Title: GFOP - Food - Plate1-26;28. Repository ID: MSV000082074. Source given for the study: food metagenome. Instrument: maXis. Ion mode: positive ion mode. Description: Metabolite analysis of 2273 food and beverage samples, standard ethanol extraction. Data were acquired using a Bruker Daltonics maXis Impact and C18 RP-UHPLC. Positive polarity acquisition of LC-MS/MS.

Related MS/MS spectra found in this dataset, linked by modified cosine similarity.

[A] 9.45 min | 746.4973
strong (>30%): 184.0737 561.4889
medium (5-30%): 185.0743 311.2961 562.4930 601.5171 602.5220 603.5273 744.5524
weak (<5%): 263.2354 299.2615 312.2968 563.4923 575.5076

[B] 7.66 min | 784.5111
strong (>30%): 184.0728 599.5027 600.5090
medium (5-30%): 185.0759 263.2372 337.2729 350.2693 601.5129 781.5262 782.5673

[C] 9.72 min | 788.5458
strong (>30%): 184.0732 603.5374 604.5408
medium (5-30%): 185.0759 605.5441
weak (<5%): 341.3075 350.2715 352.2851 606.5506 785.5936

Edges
B to C: +4.0347, +H4
A to B: +38.0139, +C3H2

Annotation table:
B: [M+H]+ of PS 36:4, C42H74NO10P (rule-based lipid annotation).
C: Lipid: PS 36:2 (C42H78NO10P, [M+H]+).
A: Level 3: PS 33:2 | C39H72NO10P | [M+H]+.
